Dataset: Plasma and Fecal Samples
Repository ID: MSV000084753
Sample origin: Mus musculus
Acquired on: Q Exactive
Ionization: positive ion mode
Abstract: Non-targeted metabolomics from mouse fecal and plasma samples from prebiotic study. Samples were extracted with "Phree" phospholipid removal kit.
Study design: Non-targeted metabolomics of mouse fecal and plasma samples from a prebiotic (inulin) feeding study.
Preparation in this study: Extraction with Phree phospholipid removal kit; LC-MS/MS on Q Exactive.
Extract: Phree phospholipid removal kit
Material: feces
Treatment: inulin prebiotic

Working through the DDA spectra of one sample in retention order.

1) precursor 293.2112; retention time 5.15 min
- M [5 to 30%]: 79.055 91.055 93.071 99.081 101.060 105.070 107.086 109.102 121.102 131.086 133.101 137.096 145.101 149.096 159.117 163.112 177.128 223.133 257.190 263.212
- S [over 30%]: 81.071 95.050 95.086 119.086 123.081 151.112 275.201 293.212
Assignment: Composition C18H29O3+; not identified further. Estimated probability 1.00.
Peak formulas, by exact mass: 293.212 = C18H29O3+ precursor | 275.201 = C18H27O2+ (H2O lost) | 257.190 = C18H25O+ (2 H2O lost) | 223.133 = C13H19O3+ (C5H10 lost) | 177.128 = C12H17O+ | 163.112 = C11H15O+ | 159.117 = C12H15+ | 151.112 = C10H15O+ | 149.096 = C10H13O+ | 145.101 = C11H13+ | 137.096 = C9H13O+ | 133.101 = C10H13+ | 131.086 = C10H11+ | 123.081 = C8H11O+ | 121.102 = C9H13+ | 119.086 = C9H11+ | 109.102 = C8H13+ | 107.086 = C8H11+ | 105.070 = C8H9+ | 101.060 = C5H9O2+ | 99.081 = C6H11O+ | 95.086 = C7H11+ | 95.050 = C6H7O+ | 93.071 = C7H9+ | 91.055 = C7H7+ | 81.071 = C6H9+ | 79.055 = C6H7+

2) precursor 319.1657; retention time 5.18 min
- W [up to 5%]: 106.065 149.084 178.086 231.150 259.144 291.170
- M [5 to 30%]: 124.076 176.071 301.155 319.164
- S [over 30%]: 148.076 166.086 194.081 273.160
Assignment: Likely formula C17H22N2O4 ([M+H]+, ion C17H23N2O4+). Estimated probability 0.95.
Peak formulas, by exact mass: 319.164 = C17H23N2O4+ precursor | 301.155 = C17H21N2O3+ (H2O lost) | 291.170 = C16H23N2O3+ (CO lost) | 273.160 = C16H21N2O2+ (CH2O2 lost) | 194.081 = C10H12NO3+ | 176.071 = C10H10NO2+ | 166.086 = C9H12NO2+ | 148.076 = C9H10NO+ | 124.076 = C7H10NO+

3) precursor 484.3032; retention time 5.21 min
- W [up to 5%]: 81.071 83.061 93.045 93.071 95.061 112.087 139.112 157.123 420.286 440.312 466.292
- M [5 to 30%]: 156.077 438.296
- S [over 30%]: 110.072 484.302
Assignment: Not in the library, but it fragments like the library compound (CCCCCCCCCCCC(=O)NC(Cc1c[nH]cn1)C(=O)O) offset by +146.0579 = +C6H10O4. (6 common, 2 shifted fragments) That gives C24H41N3O7 ([M+H]+). The formula is firmer than the structure.
Peak formulas, by exact mass: 484.302 = C24H42N3O7+ precursor | 466.292 = C24H40N3O6+ (H2O lost) | 438.296 = C23H40N3O5+ (CH2O2 lost) | 156.077 = C6H10N3O2+ | 112.087 = C5H10N3+ | 110.072 = C5H8N3+ | 95.061 = C5H7N2+ | 93.045 = C5H5N2+ | 83.061 = C4H7N2+ | 81.071 = C6H9+

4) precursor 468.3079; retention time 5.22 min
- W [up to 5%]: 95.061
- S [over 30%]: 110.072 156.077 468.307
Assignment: Composition C24H42N3O6+; not identified further. Likely class: Carboxylic acids and derivatives. Estimated probability 1.00.
Peak formulas, by exact mass: 468.307 = C24H42N3O6+ precursor | 156.077 = C6H10N3O2+ | 110.072 = C5H8N3+

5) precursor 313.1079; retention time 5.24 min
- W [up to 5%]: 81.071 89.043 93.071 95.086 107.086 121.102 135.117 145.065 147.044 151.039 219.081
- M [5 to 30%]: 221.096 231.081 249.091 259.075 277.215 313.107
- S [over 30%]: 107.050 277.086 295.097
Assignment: Composition C18H17O5+; not identified further. Estimated probability 1.00.
Peak formulas, by exact mass: 313.107 = C18H17O5+ precursor | 295.097 = C18H15O4+ (H2O lost) | 277.086 = C18H13O3+ (2 H2O lost) | 259.075 = C18H11O2+ (3 H2O lost) | 249.091 = C17H13O2+ (CH2O2 + H2O lost) | 231.081 = C17H11O+ (CH6O4 lost) | 221.096 = C16H13O+ (C2H4O4 lost) | 145.065 = C10H9O+ | 107.050 = C7H7O+ | 95.086 = C7H11+ | 93.071 = C7H9+ | 81.071 = C6H9+

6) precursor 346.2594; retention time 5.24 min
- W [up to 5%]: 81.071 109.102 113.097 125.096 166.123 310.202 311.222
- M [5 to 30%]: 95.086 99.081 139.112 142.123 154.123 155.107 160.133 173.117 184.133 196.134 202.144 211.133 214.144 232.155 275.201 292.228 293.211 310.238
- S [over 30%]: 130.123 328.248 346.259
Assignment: Composition C18H36NO5+; not identified further. Another ion of the same compound would help confirm this. Estimated probability 0.90.
Peak formulas, by exact mass: 346.259 = C18H36NO5+ precursor | 328.248 = C18H34NO4+ (H2O lost) | 311.222 = C18H31O4+ (H2O + NH3 lost) | 310.238 = C18H32NO3+ (2 H2O lost) | 293.211 = C18H29O3+ (2 H2O + NH3 lost) | 292.228 = C18H30NO2+ (3 H2O lost) | 275.201 = C18H27O2+ (H9NO3 lost) | 232.155 = C11H22NO4+ | 214.144 = C11H20NO3+ | 202.144 = C10H20NO3+ | 184.133 = C10H18NO2+ | 173.117 = C9H17O3+ | 166.123 = C10H16NO+ | 160.133 = C8H18NO2+ | 155.107 = C9H15O2+ | 154.123 = C9H16NO+ | 142.123 = C8H16NO+ | 139.112 = C9H15O+ | 130.123 = C7H16NO+ | 109.102 = C8H13+ | 99.081 = C6H11O+ | 95.086 = C7H11+

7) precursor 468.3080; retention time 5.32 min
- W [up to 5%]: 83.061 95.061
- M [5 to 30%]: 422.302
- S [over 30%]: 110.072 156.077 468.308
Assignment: Likely formula C24H41N3O6 ([M+H]+, ion C24H42N3O6+). Likely class: Carboxylic acids and derivatives. Estimated probability 0.96.
Peak formulas, by exact mass: 468.308 = C24H42N3O6+ precursor | 422.302 = C23H40N3O4+ (CH2O2 lost) | 156.077 = C6H10N3O2+ | 110.072 = C5H8N3+ | 95.061 = C5H7N2+

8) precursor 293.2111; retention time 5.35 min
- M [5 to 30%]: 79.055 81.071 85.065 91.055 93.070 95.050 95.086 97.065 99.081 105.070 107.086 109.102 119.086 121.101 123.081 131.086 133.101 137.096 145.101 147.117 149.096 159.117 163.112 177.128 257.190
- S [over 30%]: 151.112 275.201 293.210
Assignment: Composition C18H29O3+; not identified further. Estimated probability 1.00.
Peak formulas, by exact mass: 293.210 = C18H29O3+ precursor | 275.201 = C18H27O2+ (H2O lost) | 257.190 = C18H25O+ (2 H2O lost) | 177.128 = C12H17O+ | 163.112 = C11H15O+ | 159.117 = C12H15+ | 151.112 = C10H15O+ | 149.096 = C10H13O+ | 147.117 = C11H15+ | 145.101 = C11H13+ | 137.096 = C9H13O+ | 133.101 = C10H13+ | 131.086 = C10H11+ | 123.081 = C8H11O+ | 121.101 = C9H13+ | 119.086 = C9H11+ | 109.102 = C8H13+ | 107.086 = C8H11+ | 105.070 = C8H9+ | 99.081 = C6H11O+ | 97.065 = C6H9O+ | 95.086 = C7H11+ | 95.050 = C6H7O+ | 93.070 = C7H9+ | 91.055 = C7H7+ | 85.065 = C5H9O+ | 81.071 = C6H9+ | 79.055 = C6H7+

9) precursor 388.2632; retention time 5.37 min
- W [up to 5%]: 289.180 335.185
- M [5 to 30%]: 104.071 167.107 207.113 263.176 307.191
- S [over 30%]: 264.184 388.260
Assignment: No annotation.

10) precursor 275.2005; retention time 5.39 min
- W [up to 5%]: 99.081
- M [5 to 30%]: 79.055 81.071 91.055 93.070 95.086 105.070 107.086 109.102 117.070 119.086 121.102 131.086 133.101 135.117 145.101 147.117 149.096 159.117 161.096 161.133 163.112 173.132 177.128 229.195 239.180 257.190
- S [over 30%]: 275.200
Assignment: Composition C18H27O2+; not identified further. Estimated probability 1.00.
Peak formulas, by exact mass: 275.200 = C18H27O2+ precursor | 257.190 = C18H25O+ (H2O lost) | 239.180 = C18H23+ (2 H2O lost) | 229.195 = C17H25+ (CH2O2 lost) | 177.128 = C12H17O+ (C6H10O lost) | 173.132 = C13H17+ | 163.112 = C11H15O+ | 161.133 = C12H17+ | 161.096 = C11H13O+ | 159.117 = C12H15+ | 149.096 = C10H13O+ | 147.117 = C11H15+ | 145.101 = C11H13+ | 135.117 = C10H15+ | 133.101 = C10H13+ | 131.086 = C10H11+ | 121.102 = C9H13+ | 119.086 = C9H11+ | 117.070 = C9H9+ | 109.102 = C8H13+ | 107.086 = C8H11+ | 105.070 = C8H9+ | 99.081 = C6H11O+ | 95.086 = C7H11+ | 93.070 = C7H9+ | 91.055 = C7H7+ | 81.071 = C6H9+ | 79.055 = C6H7+

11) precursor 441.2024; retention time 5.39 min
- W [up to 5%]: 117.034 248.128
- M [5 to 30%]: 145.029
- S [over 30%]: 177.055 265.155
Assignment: Neutral formula C24H28N2O6 ([M+H]+); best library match Diferuloyl putrescine, SMILES COc1cc(C=CC(=O)NCCCCNC(=O)C=Cc2ccc(O)c(OC)c2)ccc1O.
Peak formulas, by exact mass: 265.155 = C14H21N2O3+ (*NCCCCNC(=O)C=Cc1ccc(O)c(OC)c1) | 248.128 = C14H18NO3+ (*CCCCNC(=O)C=Cc1ccc(O)c(OC)c1) | 177.055 = C10H9O3+ feruloyl acylium | 145.029 = C9H5O2+ | 117.034 = C8H5O+

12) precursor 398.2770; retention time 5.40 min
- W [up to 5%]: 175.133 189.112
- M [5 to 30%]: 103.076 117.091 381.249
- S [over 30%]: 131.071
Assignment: Likely formula C18H36O8 ([M+NH4]+, ion C18H40NO8+). Likely class: Organooxygen compounds. Estimated probability 0.97.
Peak formulas, by exact mass: 381.249 = C18H37O8+ (NH3 lost) | 189.112 = C9H17O4+ | 131.071 = C6H11O3+ | 117.091 = C6H13O2+ | 103.076 = C5H11O2+
Possible structures for C18H36O8 [M+NH4]+ (probability): CC(O)COC(C)COC(C)COC(C)COC(C)COC(C)C(=O)O (in silico): 0.14 | CC(O)COC(C)COC(C)COC(C)C(=O)OC(C)COC(C)CO: 0.05 | other: 0.81

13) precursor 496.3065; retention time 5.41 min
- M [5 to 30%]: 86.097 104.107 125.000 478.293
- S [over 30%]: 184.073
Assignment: Lipid PC 15:0 (C23H46NO8P, [M+H]+); chains and positions are not fixed. Estimated probability 0.95.
Peak formulas, by exact mass: 478.293 = C23H45NO7P+ (H2O lost) | 184.073 = C5H15NO4P+ | 125.000 = C2H6O4P+ | 104.107 = C5H14NO+ | 86.097 = C5H12N+

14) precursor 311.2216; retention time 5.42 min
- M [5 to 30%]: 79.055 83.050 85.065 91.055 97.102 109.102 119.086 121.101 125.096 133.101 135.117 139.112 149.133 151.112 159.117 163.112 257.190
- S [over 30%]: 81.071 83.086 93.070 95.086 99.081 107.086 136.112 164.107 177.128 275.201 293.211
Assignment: Composition C18H31O4+; not identified further. Estimated probability 1.00.
Peak formulas, by exact mass: 293.211 = C18H29O3+ (H2O lost) | 275.201 = C18H27O2+ (2 H2O lost) | 257.190 = C18H25O+ (3 H2O lost) | 177.128 = C12H17O+ | 163.112 = C11H15O+ | 159.117 = C12H15+ | 151.112 = C10H15O+ | 149.133 = C11H17+ | 139.112 = C9H15O+ | 135.117 = C10H15+ | 133.101 = C10H13+ | 125.096 = C8H13O+ | 121.101 = C9H13+ | 119.086 = C9H11+ | 109.102 = C8H13+ | 107.086 = C8H11+ | 99.081 = C6H11O+ | 97.102 = C7H13+ | 95.086 = C7H11+ | 93.070 = C7H9+ | 91.055 = C7H7+ | 85.065 = C5H9O+ | 83.086 = C6H11+ | 83.050 = C5H7O+ | 81.071 = C6H9+ | 79.055 = C6H7+

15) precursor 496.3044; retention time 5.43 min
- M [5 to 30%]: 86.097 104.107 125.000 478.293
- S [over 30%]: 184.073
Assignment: Lipid PC 15:0 (C23H46NO8P, [M+H]+); chains and positions are not fixed. Estimated probability 0.95.
Peak formulas, by exact mass: 478.293 = C23H45NO7P+ (H2O lost) | 184.073 = C5H15NO4P+ | 125.000 = C2H6O4P+ | 104.107 = C5H14NO+ | 86.097 = C5H12N+

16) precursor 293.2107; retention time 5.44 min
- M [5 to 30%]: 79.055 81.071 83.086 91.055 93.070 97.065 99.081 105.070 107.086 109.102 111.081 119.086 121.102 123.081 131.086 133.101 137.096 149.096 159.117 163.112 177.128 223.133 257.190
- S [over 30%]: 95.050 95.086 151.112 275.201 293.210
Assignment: Composition C18H29O3+; not identified further. Estimated probability 1.00.
Peak formulas, by exact mass: 293.210 = C18H29O3+ precursor | 275.201 = C18H27O2+ (H2O lost) | 257.190 = C18H25O+ (2 H2O lost) | 223.133 = C13H19O3+ (C5H10 lost) | 177.128 = C12H17O+ | 163.112 = C11H15O+ | 159.117 = C12H15+ | 151.112 = C10H15O+ | 149.096 = C10H13O+ | 137.096 = C9H13O+ | 133.101 = C10H13+ | 131.086 = C10H11+ | 123.081 = C8H11O+ | 121.102 = C9H13+ | 119.086 = C9H11+ | 111.081 = C7H11O+ | 109.102 = C8H13+ | 107.086 = C8H11+ | 105.070 = C8H9+ | 99.081 = C6H11O+ | 97.065 = C6H9O+ | 95.086 = C7H11+ | 95.050 = C6H7O+ | 93.070 = C7H9+ | 91.055 = C7H7+ | 83.086 = C6H11+ | 81.071 = C6H9+ | 79.055 = C6H7+

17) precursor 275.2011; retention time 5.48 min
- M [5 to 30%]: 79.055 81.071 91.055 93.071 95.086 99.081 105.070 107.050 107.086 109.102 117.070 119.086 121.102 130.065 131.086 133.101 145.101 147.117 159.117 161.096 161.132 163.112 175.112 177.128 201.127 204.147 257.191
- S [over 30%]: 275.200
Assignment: Composition C18H27O2+; not identified further. Estimated probability 1.00.
Peak formulas, by exact mass: 275.200 = C18H27O2+ precursor | 257.191 = C18H25O+ (H2O lost) | 201.127 = C14H17O+ (C4H10O lost) | 177.128 = C12H17O+ (C6H10O lost) | 175.112 = C12H15O+ | 163.112 = C11H15O+ | 161.132 = C12H17+ | 161.096 = C11H13O+ | 159.117 = C12H15+ | 147.117 = C11H15+ | 145.101 = C11H13+ | 133.101 = C10H13+ | 131.086 = C10H11+ | 121.102 = C9H13+ | 119.086 = C9H11+ | 117.070 = C9H9+ | 109.102 = C8H13+ | 107.086 = C8H11+ | 107.050 = C7H7O+ | 105.070 = C8H9+ | 99.081 = C6H11O+ | 95.086 = C7H11+ | 93.071 = C7H9+ | 91.055 = C7H7+ | 81.071 = C6H9+ | 79.055 = C6H7+

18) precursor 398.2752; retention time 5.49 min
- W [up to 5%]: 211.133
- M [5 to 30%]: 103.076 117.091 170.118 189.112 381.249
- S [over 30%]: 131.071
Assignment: Tentative composition C18H40NO8+. Estimated probability 0.77.
Peak formulas, by exact mass: 381.249 = C18H37O8+ (NH3 lost) | 211.133 = C12H19O3+ | 189.112 = C9H17O4+ | 170.118 = C9H16NO2+ | 131.071 = C6H11O3+ | 117.091 = C6H13O2+ | 103.076 = C5H11O2+

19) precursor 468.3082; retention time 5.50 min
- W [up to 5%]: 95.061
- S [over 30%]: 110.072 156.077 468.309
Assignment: Composition C24H42N3O6+; not identified further. Estimated probability 1.00.
Peak formulas, by exact mass: 468.309 = C24H42N3O6+ precursor | 156.077 = C6H10N3O2+ | 110.072 = C5H8N3+

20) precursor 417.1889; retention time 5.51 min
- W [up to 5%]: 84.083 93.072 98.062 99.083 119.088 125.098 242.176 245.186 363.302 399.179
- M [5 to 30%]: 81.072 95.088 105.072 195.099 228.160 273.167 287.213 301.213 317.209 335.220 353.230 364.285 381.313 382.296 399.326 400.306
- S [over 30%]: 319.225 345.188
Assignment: Unassigned.
